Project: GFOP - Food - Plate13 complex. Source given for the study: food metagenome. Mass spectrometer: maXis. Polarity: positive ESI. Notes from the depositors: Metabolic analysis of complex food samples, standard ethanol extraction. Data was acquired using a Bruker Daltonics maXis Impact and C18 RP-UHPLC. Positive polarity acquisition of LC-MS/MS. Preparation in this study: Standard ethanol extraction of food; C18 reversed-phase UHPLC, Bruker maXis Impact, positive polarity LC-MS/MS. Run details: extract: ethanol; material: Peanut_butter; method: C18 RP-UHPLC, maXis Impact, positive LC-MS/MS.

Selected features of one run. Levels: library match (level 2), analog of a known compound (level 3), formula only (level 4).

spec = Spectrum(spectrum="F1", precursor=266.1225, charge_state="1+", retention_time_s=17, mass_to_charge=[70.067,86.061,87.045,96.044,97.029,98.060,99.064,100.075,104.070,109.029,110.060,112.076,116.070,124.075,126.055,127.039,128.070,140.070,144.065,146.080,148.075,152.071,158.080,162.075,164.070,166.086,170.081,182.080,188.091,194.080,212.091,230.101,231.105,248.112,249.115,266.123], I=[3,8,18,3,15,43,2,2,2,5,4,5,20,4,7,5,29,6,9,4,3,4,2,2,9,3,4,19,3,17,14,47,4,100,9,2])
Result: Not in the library, but it fragments like a known compound (O=CC(NCC(O)C(O)CO)C(O)C(O)C(O)CO) offset by -18.0106 = -H2O. Ion formula C10H20NO7+. The scaffold is a hypothesis.
Peak assignments: m/z 266.123 C10H20NO7+ (precursor); m/z 248.112 C10H18NO6+ (H2O lost); m/z 230.101 C10H16NO5+ (2 H2O lost); m/z 212.091 C10H14NO4+ (3 H2O lost); m/z 194.080 C10H12NO3+ (H8O4 lost); m/z 188.091 C8H14NO4+ (C2H6O3 lost); m/z 182.080 C9H12NO3+ (CH8O4 lost); m/z 170.081 C8H12NO3+ (C2H8O4 lost); m/z 166.086 C9H12NO2+ (CH8O5 lost); m/z 164.070 C9H10NO2+ (CH10O5 lost); m/z 158.080 C7H12NO3+ (C3H8O4 lost); m/z 152.071 C8H10NO2+ (C2H10O5 lost); m/z 146.080 C6H12NO3+ (C4H8O4 lost); m/z 144.065 C6H10NO3+ (C4H10O4 lost); m/z 140.070 C7H10NO2+ (C3H10O5 lost); m/z 128.070 C6H10NO2+ (C4H10O5 lost); m/z 127.039 C6H7O3+ (C4H13NO4 lost); m/z 126.055 C6H8NO2+ (C4H12O5 lost); m/z 116.070 C5H10NO2+ (C5H10O5 lost); m/z 110.060 C6H8NO+ (C4H12O6 lost); m/z 109.029 C6H5O2+ (C4H15NO5 lost); m/z 104.070 C4H10NO2+ (C6H10O5 lost); m/z 98.060 C5H8NO+ (C5H12O6 lost); m/z 97.029 C5H5O2+ (C5H15NO5 lost); m/z 96.044 C5H6NO+ (C5H14O6 lost); m/z 87.045 C4H7O2+ (C6H13NO5 lost); m/z 86.061 C4H8NO+ (C6H12O6 lost)

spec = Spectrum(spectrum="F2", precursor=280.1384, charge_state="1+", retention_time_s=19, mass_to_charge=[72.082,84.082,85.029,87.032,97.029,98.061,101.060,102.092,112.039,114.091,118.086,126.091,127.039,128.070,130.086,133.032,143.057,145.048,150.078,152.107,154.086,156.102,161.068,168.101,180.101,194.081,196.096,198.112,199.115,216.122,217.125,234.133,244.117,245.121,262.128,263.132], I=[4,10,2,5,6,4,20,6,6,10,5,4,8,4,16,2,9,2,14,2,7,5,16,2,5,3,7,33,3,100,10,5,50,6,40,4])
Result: C11H22NO7+; most likely C11H21NO7 as [M+H]+. No structure assigned. Class: Carboxylic acids and derivatives.
Peak assignments: m/z 262.128 C11H20NO6+ (H2O lost); m/z 244.117 C11H18NO5+ (2 H2O lost); m/z 234.133 C10H20NO5+ (CH2O2 lost); m/z 216.122 C10H18NO4+ (CH2O2 + H2O lost); m/z 198.112 C10H16NO3+ (CH6O4 lost); m/z 196.096 C10H14NO3+ (CH8O4 lost); m/z 180.101 C10H14NO2+ (CH8O5 lost); m/z 156.102 C8H14NO2+ (C3H8O5 lost); m/z 154.086 C8H12NO2+ (C3H10O5 lost); m/z 130.086 C6H12NO2+ (C5H10O5 lost); m/z 127.039 C6H7O3+ (C5H15NO4 lost); m/z 126.091 C7H12NO+ (C4H10O6 lost); m/z 118.086 C5H12NO2+ (C6H10O5 lost); m/z 114.091 C6H12NO+ (C5H10O6 lost); m/z 112.039 C5H6NO2+ (C6H16O5 lost); m/z 102.092 C5H12NO+ (C6H10O6 lost); m/z 101.060 C5H9O2+ (C6H13NO5 lost); m/z 98.061 C5H8NO+ (C6H14O6 lost); m/z 97.029 C5H5O2+ (C6H17NO5 lost); m/z 84.082 C5H10N+ (C6H12O7 lost)
Possible structures for C11H21NO7 [M+H]+ (probability): CC(C)C(NCC(=O)C(O)C(O)C(O)CO)C(=O)O 0.22; N-(1-Deoxy-1-fructosyl)valine, CC(C)C(NCC1(O)OC(CO)C(O)C1O)C(=O)O 0.20; N-(1-deoxy-fructopyranos-1-yl)-valine betaine, CC(C)C(NCC1(O)OCC(O)C(O)C1O)C(=O)O 0.19; CC(C)C(NC(C=O)C(O)C(O)C(O)CO)C(=O)O 0.08; something else 0.31

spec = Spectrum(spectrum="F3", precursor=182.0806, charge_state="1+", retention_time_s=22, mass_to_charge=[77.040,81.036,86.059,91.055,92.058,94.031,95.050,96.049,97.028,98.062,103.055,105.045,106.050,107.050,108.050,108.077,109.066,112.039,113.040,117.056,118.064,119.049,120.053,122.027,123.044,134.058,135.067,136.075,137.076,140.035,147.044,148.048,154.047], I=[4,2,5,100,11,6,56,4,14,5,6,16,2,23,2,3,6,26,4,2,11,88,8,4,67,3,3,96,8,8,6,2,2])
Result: Level 3: C9H11NO3 | [M+H]+ | Tyrosine or isomer | NC(Cc1ccc(O)cc1)C(=O)O. Class: Carboxylic acids and derivatives.
Peak assignments: m/z 147.044 C9H7O2+ (H2O + NH3 lost); m/z 136.075 C8H10NO+ (CH2O2 lost); m/z 123.044 C7H7O2+ (C2H5NO lost); m/z 119.049 C8H7O+ (CH5NO2 lost); m/z 118.064 C8H8N+ (CH2O2 + H2O lost); m/z 109.066 C7H9O+ (C2H3NO2 lost); m/z 107.050 C7H7O+ (C2H5NO2 lost); m/z 103.055 C8H7+ (CH5NO3 lost); m/z 95.050 C6H7O+ (C3H5NO2 lost); m/z 91.055 C7H7+ (C2H5NO3 lost); m/z 77.040 C6H5+ (C3H7NO3 lost)

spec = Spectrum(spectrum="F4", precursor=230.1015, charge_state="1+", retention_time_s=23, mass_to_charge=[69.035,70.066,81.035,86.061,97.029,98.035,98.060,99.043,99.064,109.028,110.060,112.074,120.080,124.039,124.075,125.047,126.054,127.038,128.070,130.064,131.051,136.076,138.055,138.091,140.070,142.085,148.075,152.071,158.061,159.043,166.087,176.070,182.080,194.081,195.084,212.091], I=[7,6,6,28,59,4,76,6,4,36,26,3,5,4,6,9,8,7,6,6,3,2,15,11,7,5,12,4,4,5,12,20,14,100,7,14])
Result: Composition C10H16NO5+; not identified further.
Peak assignments: m/z 212.091 C10H14NO4+ (H2O lost); m/z 194.081 C10H12NO3+ (2 H2O lost); m/z 182.080 C9H12NO3+ (CH4O2 lost); m/z 176.070 C10H10NO2+ (3 H2O lost); m/z 166.087 C9H12NO2+ (CH2O2 + H2O lost); m/z 159.043 C10H7O2+ (H9NO3 lost); m/z 148.075 C9H10NO+ (CH6O4 lost); m/z 142.085 C7H12NO2+ (C3H4O3 lost); m/z 140.070 C7H10NO2+ (C3H6O3 lost); m/z 138.091 C8H12NO+ (C2H4O4 lost); m/z 138.055 C7H8NO2+ (C3H8O3 lost); m/z 130.064 C9H8N+ (CH8O5 lost); m/z 128.070 C6H10NO2+ (C4H6O3 lost); m/z 127.038 C6H7O3+ (C4H9NO2 lost); m/z 126.054 C6H8NO2+ (C4H8O3 lost); m/z 124.075 C7H10NO+ (C3H6O4 lost); m/z 120.080 C8H10N+ (C2H6O5 lost); m/z 110.060 C6H8NO+ (C4H8O4 lost); m/z 109.028 C6H5O2+ (C4H11NO3 lost); m/z 99.043 C5H7O2+ (C5H9NO3 lost); m/z 98.060 C5H8NO+ (C5H8O4 lost); m/z 97.029 C5H5O2+ (C5H11NO3 lost); m/z 86.061 C4H8NO+ (C6H8O4 lost); m/z 81.035 C5H5O+ (C5H11NO4 lost); m/z 70.066 C4H8N+ (C6H8O5 lost)

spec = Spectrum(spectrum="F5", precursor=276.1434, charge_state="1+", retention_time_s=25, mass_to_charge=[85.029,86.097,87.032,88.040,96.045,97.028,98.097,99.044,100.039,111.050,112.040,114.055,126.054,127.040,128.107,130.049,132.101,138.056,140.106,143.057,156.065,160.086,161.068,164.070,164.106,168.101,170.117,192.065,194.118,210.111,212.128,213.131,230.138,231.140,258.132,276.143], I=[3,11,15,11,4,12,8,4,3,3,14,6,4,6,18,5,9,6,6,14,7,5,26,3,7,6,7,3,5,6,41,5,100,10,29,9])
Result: Composition C12H22NO6+; not identified further. Class: Carboxylic acids and derivatives.
Peak assignments: m/z 276.143 C12H22NO6+ (precursor); m/z 258.132 C12H20NO5+ (H2O lost); m/z 230.138 C11H20NO4+ (CH2O2 lost); m/z 212.128 C11H18NO3+ (CH2O2 + H2O lost); m/z 210.111 C11H16NO3+ (CH6O3 lost); m/z 194.118 C11H16NO2+ (CH6O4 lost); m/z 170.117 C9H16NO2+ (C3H6O4 lost); m/z 168.101 C9H14NO2+ (C3H8O4 lost); m/z 164.106 C10H14NO+ (C2H8O5 lost); m/z 156.065 C7H10NO3+ (C5H12O3 lost); m/z 140.106 C8H14NO+ (C4H8O5 lost); m/z 138.056 C7H8NO2+ (C5H14O4 lost); m/z 132.101 C6H14NO2+ (C6H8O4 lost); m/z 130.049 C5H8NO3+ (C7H14O3 lost); m/z 128.107 C7H14NO+ (C5H8O5 lost); m/z 127.040 C6H7O3+ (C6H15NO3 lost); m/z 114.055 C5H8NO2+ (C7H14O4 lost); m/z 112.040 C5H6NO2+ (C7H16O4 lost); m/z 99.044 C5H7O2+ (C7H15NO4 lost); m/z 98.097 C6H12N+ (C6H10O6 lost); m/z 97.028 C5H5O2+ (C7H17NO4 lost); m/z 88.040 C3H6NO2+ (C9H16O4 lost); m/z 86.097 C5H12N+ (C7H10O6 lost)
Possible structures for C12H23NO7 [M+H-H2O]+ (probability): CC(C)CC(NCC(=O)C(O)C(O)C(O)CO)C(=O)O 0.18; CC(C)CC(NC(C=O)C(O)C(O)C(O)CO)C(=O)O 0.16; something else 0.66

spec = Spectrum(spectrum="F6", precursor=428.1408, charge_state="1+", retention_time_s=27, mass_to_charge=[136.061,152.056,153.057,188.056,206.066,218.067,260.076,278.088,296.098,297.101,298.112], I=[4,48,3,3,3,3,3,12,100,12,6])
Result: C16H22N5O9+; most likely C16H21N5O9 as [M+H]+. No structure assigned. Class: Purine nucleosides.
Peak assignments: m/z 296.098 C11H14N5O5+ (C5H8O4 lost)
Possible structures for C16H21N5O9 [M+H]+ (probability): O=C1OC(CO)C(O)CC1Nc1nc2c(ncn2C2OC(CO)C(O)C2O)c(=O)[nH]1 0.18; something else 0.82

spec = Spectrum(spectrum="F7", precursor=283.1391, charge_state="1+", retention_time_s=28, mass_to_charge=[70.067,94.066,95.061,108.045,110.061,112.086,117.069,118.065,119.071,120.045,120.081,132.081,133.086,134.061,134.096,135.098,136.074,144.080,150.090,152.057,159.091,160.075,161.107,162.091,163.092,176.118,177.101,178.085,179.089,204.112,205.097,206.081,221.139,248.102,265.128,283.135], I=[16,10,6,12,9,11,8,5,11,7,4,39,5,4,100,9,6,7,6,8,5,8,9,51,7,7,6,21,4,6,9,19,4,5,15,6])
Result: C12H19N4O4+; most likely C12H18N4O4 as [M+H]+. No structure assigned. Class: Carboxylic acids and derivatives.
Peak assignments: m/z 265.128 C12H17N4O3+ (H2O lost); m/z 248.102 C12H14N3O3+ (H2O + NH3 lost); m/z 206.081 C11H12NO3+ (CH7N3O lost); m/z 205.097 C11H13N2O2+ (CH6N2O2 lost); m/z 204.112 C11H14N3O+ (CH5NO3 lost); m/z 178.085 C10H12NO2+ (C2H7N3O2 lost); m/z 177.101 C10H13N2O+ (C2H6N2O3 lost); m/z 176.118 C10H14N3+ (C2H5NO4 lost); m/z 162.091 C10H12NO+ (C2H7N3O3 lost); m/z 161.107 C10H13N2+ (C2H6N2O4 lost); m/z 160.075 C10H10NO+ (C2H9N3O3 lost); m/z 159.091 C10H11N2+ (C2H8N2O4 lost); m/z 150.090 C9H12NO+ (C3H7N3O3 lost); m/z 144.080 C10H10N+ (C2H9N3O4 lost); m/z 136.074 C8H10NO+ (C4H9N3O3 lost); m/z 134.096 C9H12N+ (C3H7N3O4 lost); m/z 132.081 C9H10N+ (C3H9N3O4 lost); m/z 120.045 C7H6NO+ (C5H13N3O3 lost); m/z 118.065 C8H8N+ (C4H11N3O4 lost); m/z 117.069 C9H9+ (C3H10N4O4 lost); m/z 112.086 C5H10N3+ (C7H9NO4 lost); m/z 110.061 C6H8NO+ (C6H11N3O3 lost); m/z 108.045 C6H6NO+ (C6H13N3O3 lost); m/z 95.061 C5H7N2+ (C7H12N2O4 lost); m/z 94.066 C6H8N+ (C6H11N3O4 lost)

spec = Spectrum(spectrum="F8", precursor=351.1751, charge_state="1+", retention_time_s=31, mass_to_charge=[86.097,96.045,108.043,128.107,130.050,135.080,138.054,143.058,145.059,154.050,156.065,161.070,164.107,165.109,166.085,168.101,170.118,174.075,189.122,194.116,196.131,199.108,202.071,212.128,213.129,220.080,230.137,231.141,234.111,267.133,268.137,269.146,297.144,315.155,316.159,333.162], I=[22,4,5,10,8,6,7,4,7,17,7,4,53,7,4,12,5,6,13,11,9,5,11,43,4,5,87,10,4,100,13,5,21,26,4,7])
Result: C14H27N2O8+; most likely C14H26N2O8 as [M+H]+. No structure assigned. Class: Carboxylic acids and derivatives.
Peak assignments: m/z 333.162 C14H25N2O7+ (H2O lost); m/z 315.155 C14H23N2O6+ (2 H2O lost); m/z 297.144 C14H21N2O5+ (3 H2O lost); m/z 269.146 C13H21N2O4+ (CH6O4 lost); m/z 267.133 C13H19N2O4+ (CH8O4 lost); m/z 234.111 C13H16NO3+ (CH11NO5 lost); m/z 230.137 C11H20NO4+ (C3H7NO4 lost); m/z 220.080 C8H14NO6+ (C6H13NO2 lost); m/z 212.128 C11H18NO3+ (C3H9NO5 lost); m/z 202.071 C8H12NO5+ (C6H15NO3 lost); m/z 199.108 C9H15N2O3+ (C5H12O5 lost); m/z 196.131 C11H18NO2+ (C3H9NO6 lost); m/z 194.116 C11H16NO2+ (C3H11NO6 lost); m/z 189.122 C8H17N2O3+ (C6H10O5 lost); m/z 174.075 C7H12NO4+ (C7H15NO4 lost); m/z 170.118 C9H16NO2+ (C5H11NO6 lost); m/z 168.101 C9H14NO2+ (C5H13NO6 lost); m/z 164.107 C10H14NO+ (C4H13NO7 lost); m/z 161.070 C9H9N2O+ (C5H18O7 lost); m/z 156.065 C7H10NO3+ (C7H17NO5 lost); m/z 154.050 C7H8NO3+ (C7H19NO5 lost); m/z 145.059 C5H9N2O3+; m/z 143.058 C9H7N2+; m/z 138.054 C7H8NO2+; m/z 135.080 C9H11O+; m/z 130.050 C5H8NO3+; m/z 128.107 C7H14NO+; m/z 108.043 C6H6NO+; m/z 96.045 C5H6NO+; m/z 86.097 C5H12N+
Possible structures for C14H26N2O8 [M+H]+ (probability): CC(C)CC(NCC(=O)C(O)C(O)C(O)CO)C(=O)NCC(=O)O (in silico) 0.10; CCC(C)C(NCC(=O)C(O)C(O)C(O)CO)C(=O)NCC(=O)O (in silico) 0.04; something else 0.86

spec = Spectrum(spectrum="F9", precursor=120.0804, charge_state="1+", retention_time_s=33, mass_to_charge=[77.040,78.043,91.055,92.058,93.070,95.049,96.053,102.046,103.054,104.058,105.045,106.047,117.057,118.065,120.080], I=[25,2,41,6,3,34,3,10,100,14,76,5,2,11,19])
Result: Composition C8H10N+; not identified further. May be an in-source fragment.
Peak assignments: m/z 120.080 C8H10N+ (precursor); m/z 103.054 C8H7+ (NH3 lost); m/z 91.055 C7H7+ (CH3N lost); m/z 77.040 C6H5+ (C2H5N lost)

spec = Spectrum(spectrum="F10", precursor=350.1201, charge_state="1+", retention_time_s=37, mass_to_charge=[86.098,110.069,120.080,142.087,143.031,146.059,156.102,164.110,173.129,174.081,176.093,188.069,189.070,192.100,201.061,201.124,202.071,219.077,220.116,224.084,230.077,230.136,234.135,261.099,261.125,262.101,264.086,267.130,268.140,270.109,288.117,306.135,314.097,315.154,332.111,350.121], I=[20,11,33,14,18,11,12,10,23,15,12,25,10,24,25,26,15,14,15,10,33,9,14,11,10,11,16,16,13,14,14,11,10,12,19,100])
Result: Composition C17H20NO7+; not identified further. This ion alone may not settle the call.
Peak assignments: m/z 350.121 C17H20NO7+ (precursor); m/z 332.111 C17H18NO6+ (H2O lost); m/z 306.135 C16H20NO5+ (CO2 lost); m/z 270.109 C16H16NO3+ (CH4O4 lost); m/z 264.086 C13H14NO5+ (C4H6O2 lost); m/z 219.077 C16H11O+ (CH9NO6 lost); m/z 202.071 C8H12NO5+ (C9H8O2 lost); m/z 192.100 C11H14NO2+ (C6H6O5 lost); m/z 188.069 C11H10NO2+ (C6H10O5 lost); m/z 156.102 C8H14NO2+ (C9H6O5 lost); m/z 146.059 C9H8NO+; m/z 143.031 C6H7O4+; m/z 142.087 C7H12NO2+; m/z 120.080 C8H10N+; m/z 86.098 C5H12N+

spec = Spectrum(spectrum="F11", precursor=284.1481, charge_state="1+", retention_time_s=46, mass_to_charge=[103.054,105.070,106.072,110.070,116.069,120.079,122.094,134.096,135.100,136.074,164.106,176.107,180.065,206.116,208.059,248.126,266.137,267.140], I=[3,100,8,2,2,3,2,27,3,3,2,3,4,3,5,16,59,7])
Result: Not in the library, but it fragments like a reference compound (OCC(O)C(O)C(O)CNCCc1ccccc1) offset by +27.9949 = +CO. Ion C14H22NO5+, neutral C14H21NO5. Treat the relationship as a lead only.
Peak assignments: m/z 266.137 C14H20NO4+ (H2O lost); m/z 248.126 C14H18NO3+ (2 H2O lost); m/z 176.107 C11H14NO+ (C3H8O4 lost); m/z 164.106 C10H14NO+ (C4H8O4 lost); m/z 134.096 C9H12N+ (C5H10O5 lost); m/z 122.094 C8H12N+ (C6H10O5 lost); m/z 105.070 C8H9+ (C6H13NO5 lost)

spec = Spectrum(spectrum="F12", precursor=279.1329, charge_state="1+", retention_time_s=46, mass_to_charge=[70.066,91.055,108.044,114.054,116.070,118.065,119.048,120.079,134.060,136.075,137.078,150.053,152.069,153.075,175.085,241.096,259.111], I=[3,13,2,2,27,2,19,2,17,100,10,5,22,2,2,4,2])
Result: Formula C14H18N2O4, ion [M+H]+. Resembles tyrosyl-proline (O=C(O)C1CCCN1C(=O)C(N)Cc1ccc(O)cc1) but not peak for peak; possibly an isomer. (Organic acids and derivatives > Carboxylic acids and derivatives).
Peak assignments: m/z 136.075 C8H10NO+ (C6H9NO3 lost); m/z 119.048 C8H7O+ (C6H12N2O3 lost); m/z 118.065 C8H8N+ (C6H11NO4 lost); m/z 116.070 C5H10NO2+ (C9H9NO2 lost); m/z 114.054 C5H8NO2+ (C9H11NO2 lost); m/z 91.055 C7H7+ (C7H12N2O4 lost); m/z 70.066 C4H8N+

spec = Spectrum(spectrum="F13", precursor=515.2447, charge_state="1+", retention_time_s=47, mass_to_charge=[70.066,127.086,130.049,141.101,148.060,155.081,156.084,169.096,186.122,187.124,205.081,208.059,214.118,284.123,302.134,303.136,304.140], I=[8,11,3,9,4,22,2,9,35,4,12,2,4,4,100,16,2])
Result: C21H35N6O9+; most likely C21H34N6O9 as [M+H]+. No structure assigned. Class: Carboxylic acids and derivatives.
Peak assignments: m/z 302.134 C12H20N3O6+; m/z 214.118 C9H16N3O3+; m/z 186.122 C8H16N3O2+; m/z 169.096 C8H13N2O2+; m/z 155.081 C7H11N2O2+; m/z 141.101 C7H13N2O+; m/z 127.086 C6H11N2O+; m/z 70.066 C4H8N+
Possible structures for C21H34N6O9 [M+H]+ (probability): CC(C)C(NC(=O)C(N)CC(N)=O)C(=O)N1CCCC1C(=O)NCC(=O)NC(CCC(=O)O)C(=O)O (in silico) 0.21; something else 0.79

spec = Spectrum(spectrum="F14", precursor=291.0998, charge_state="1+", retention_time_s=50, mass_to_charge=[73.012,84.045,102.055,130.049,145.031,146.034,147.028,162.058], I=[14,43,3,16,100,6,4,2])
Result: Neutral formula C11H18N2O5S ([M+H]+); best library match Glutamyl-S-allylcysteine, SMILES C(N)(CCC(=O)NC(CSCC=C)C(=O)O)C(=O)O. Isomers are not excluded. Belongs to Organic acids and derivatives > Carboxylic acids and derivatives.
Peak assignments: m/z 162.058 C6H12NO2S+ (piece *NC(CSCC=C)C(=O)O); m/z 145.031 C6H9O2S+ (piece *C(CSCC=C)C(=O)O); m/z 130.049 C5H8NO3+ (piece *C(=O)CCC(N)C(=O)O); m/z 84.045 C4H6NO+; m/z 73.012 C3H5S+

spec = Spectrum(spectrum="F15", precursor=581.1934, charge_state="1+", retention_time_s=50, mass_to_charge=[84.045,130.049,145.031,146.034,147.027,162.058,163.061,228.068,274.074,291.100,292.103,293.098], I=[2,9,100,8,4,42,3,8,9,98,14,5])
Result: Composition C22H37N4O10S2+; not identified further. Class: Carboxylic acids and derivatives.
Peak assignments: m/z 162.058 C6H12NO2S+; m/z 145.031 C6H9O2S+; m/z 130.049 C5H8NO3+

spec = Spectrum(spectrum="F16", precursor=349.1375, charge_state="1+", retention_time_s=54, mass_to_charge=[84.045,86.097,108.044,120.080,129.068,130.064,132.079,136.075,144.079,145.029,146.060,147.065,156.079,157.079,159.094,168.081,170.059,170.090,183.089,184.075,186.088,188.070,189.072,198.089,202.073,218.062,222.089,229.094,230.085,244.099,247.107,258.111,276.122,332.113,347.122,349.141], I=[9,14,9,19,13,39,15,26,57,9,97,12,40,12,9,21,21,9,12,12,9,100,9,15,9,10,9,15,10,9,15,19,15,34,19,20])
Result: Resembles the [M+H]+ spectrum of 1-beta-D-Glucopyranosyl-L-tryptophan (NC(Cc1cn(C2OC(CO)C(O)C(O)C2O)c2ccccc12)C(=O)O, m/z 367.1500); the precursor differs by -H2O. Ion formula C17H21N2O6+. The link is tentative.
Peak assignments: m/z 349.141 C17H21N2O6+ (precursor); m/z 332.113 C17H18NO6+ (NH3 lost); m/z 276.122 C15H18NO4+ (C2H3NO2 lost); m/z 258.111 C15H16NO3+ (C2H5NO3 lost); m/z 229.094 C13H13N2O2+ (C4H8O4 lost); m/z 222.089 C15H12NO+ (C2H9NO5 lost); m/z 198.089 C13H12NO+ (C4H9NO5 lost); m/z 188.070 C11H10NO2+ (C6H11NO4 lost); m/z 184.075 C12H10NO+ (C5H11NO5 lost); m/z 183.089 C12H11N2+ (C5H10O6 lost); m/z 170.059 C11H8NO+ (C6H13NO5 lost); m/z 168.081 C12H10N+ (C5H11NO6 lost); m/z 156.079 C11H10N+ (C6H11NO6 lost); m/z 146.060 C9H8NO+; m/z 144.079 C10H10N+; m/z 132.079 C9H10N+; m/z 130.064 C9H8N+; m/z 129.068 C10H9+

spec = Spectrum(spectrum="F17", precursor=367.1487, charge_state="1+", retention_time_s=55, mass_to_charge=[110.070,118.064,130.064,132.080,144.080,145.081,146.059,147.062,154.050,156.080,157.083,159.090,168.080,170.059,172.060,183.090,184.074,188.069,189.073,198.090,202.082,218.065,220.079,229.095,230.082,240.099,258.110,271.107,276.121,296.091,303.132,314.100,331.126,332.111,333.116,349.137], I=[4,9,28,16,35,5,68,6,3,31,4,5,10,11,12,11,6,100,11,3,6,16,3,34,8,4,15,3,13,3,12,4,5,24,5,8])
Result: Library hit: 1-beta-D-Glucopyranosyl-L-tryptophan; C17H22N2O7; [M+H]+; C(=O)(O)C(N)Cc1cn(C2OC(CO)C(O)C(O)C2O)c2ccccc12. Class: Nucleosides, nucleotides, and analogues > Nucleoside and nucleotide analogues.
Peak assignments: m/z 332.111 C17H18NO6+ (H2O + NH3 lost); m/z 314.100 C17H16NO5+ (2 H2O + NH3 lost); m/z 303.132 C16H19N2O4+ (CH2O2 + H2O lost); m/z 276.121 C15H18NO4+ (C2H5NO3 lost); m/z 258.110 C15H16NO3+ (C2H7NO4 lost); m/z 240.099 C15H14NO2+ (C2H9NO5 lost); m/z 230.082 C13H12NO3+ (C4H11NO4 lost); m/z 229.095 C13H13N2O2+ (C4H10O5 lost); m/z 220.079 C8H14NO6+ (C9H9NO lost); m/z 218.065 C8H12NO6+ (C9H11NO lost); m/z 198.090 C13H12NO+ (C4H11NO6 lost); m/z 188.069 C11H10NO2+ (C6H13NO5 lost); m/z 184.074 C12H10NO+ (C5H13NO6 lost); m/z 183.090 C12H11N2+ (C5H12O7 lost); m/z 172.060 C7H10NO4+ (C10H13NO3 lost); m/z 170.059 C11H8NO+ (C6H15NO6 lost); m/z 168.080 C12H10N+ (C5H13NO7 lost); m/z 159.090 C10H11N2+ tryptophan immonium; m/z 156.080 C11H10N+; m/z 154.050 C7H8NO3+; m/z 146.059 C9H8NO+; m/z 144.080 C10H10N+; m/z 132.080 C9H10N+; m/z 130.064 C9H8N+ indolylmethyl (quinolinium); m/z 118.064 C8H8N+

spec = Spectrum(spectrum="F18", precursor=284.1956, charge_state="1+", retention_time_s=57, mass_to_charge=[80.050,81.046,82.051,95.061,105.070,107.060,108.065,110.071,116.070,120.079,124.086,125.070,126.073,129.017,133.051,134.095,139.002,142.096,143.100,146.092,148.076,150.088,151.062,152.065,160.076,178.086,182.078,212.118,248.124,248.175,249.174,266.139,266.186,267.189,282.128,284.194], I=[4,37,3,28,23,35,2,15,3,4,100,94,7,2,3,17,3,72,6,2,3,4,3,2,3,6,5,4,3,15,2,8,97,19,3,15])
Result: C14H26N3O3+; most likely C14H25N3O3 as [M+H]+. No structure assigned.
Peak assignments: m/z 284.194 C14H26N3O3+ (precursor); m/z 266.186 C14H24N3O2+ (H2O lost); m/z 248.175 C14H22N3O+ (2 H2O lost); m/z 142.096 C6H12N3O+ (C8H14O2 lost); m/z 134.095 C9H12N+ (C5H14N2O3 lost); m/z 125.070 C6H9N2O+ (C8H17NO2 lost); m/z 124.086 C6H10N3+ (C8H16O3 lost); m/z 120.079 C8H10N+ (C6H16N2O3 lost); m/z 110.071 C5H8N3+ (C9H18O3 lost); m/z 107.060 C6H7N2+ (C8H19NO3 lost); m/z 105.070 C8H9+ (C6H17N3O3 lost); m/z 95.061 C5H7N2+ (C9H19NO3 lost); m/z 81.046 C4H5N2+; m/z 80.050 C5H6N+
Possible structures for C14H25N3O3 [M+H]+ (probability): CCCCCC(O)CC(=O)NC(CO)Cc1cnc[nH]1 (in silico) 0.07; CCC(O)CCCCC(=O)NC(CO)Cc1cnc[nH]1 (in silico) 0.03; O=C(CCCCCCCO)NC(CO)Cc1cnc[nH]1 (in silico) 0.03; something else 0.87
